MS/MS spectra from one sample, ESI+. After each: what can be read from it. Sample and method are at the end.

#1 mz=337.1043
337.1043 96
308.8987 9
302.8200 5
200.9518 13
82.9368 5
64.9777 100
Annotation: No confident match or formula. Retention time: 716 s.

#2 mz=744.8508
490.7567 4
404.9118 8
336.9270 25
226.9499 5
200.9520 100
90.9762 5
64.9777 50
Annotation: Unassigned. Retention time: 713 s.

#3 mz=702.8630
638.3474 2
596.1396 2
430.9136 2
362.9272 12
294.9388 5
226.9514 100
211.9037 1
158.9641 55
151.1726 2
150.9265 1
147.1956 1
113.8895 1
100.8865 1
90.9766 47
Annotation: No confident match or formula. Retention time: 711 s.

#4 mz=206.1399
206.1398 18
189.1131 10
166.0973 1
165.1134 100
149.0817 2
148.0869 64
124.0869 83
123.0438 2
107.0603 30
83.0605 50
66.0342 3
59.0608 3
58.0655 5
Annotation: Ion formula C10H16N5+; adduct and structure open. Estimated probability 1.00. Retention time: 710 s.
Peak assignments: m/z 58.0655 C3H8N+; m/z 83.0605 C4H7N2+; m/z 107.0603 C6H7N2+ loss of C4H9N3; m/z 124.0869 C6H10N3+ loss of C4H6N2; m/z 148.0869 C8H10N3+ loss of C2H6N2; m/z 165.1134 C8H13N4+ loss of C2H3N; m/z 189.1131 C10H13N4+ loss of NH3; m/z 206.1398 precursor

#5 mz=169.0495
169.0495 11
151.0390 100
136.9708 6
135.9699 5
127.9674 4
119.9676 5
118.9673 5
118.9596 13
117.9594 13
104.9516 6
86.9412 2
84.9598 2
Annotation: Likely formula C8H8O4 ([M+H]+, ion C8H9O4+). Estimated probability 0.99. Retention time: 716 s.
Peak assignments: m/z 151.0390 C8H7O3+ loss of H2O; m/z 169.0495 precursor
Structure candidates for C8H8O4 [M+H]+, most likely first: 3-Methoxysalicylic acid, COc1cccc(C(=O)O)c1O, p=30%; 5-methoxysalicylic acid, COc1ccc(O)c(C(=O)O)c1, p=7%; something else, p=63%

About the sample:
Source given for the study: environmental samples
Instrument: Q Exactive
Preparation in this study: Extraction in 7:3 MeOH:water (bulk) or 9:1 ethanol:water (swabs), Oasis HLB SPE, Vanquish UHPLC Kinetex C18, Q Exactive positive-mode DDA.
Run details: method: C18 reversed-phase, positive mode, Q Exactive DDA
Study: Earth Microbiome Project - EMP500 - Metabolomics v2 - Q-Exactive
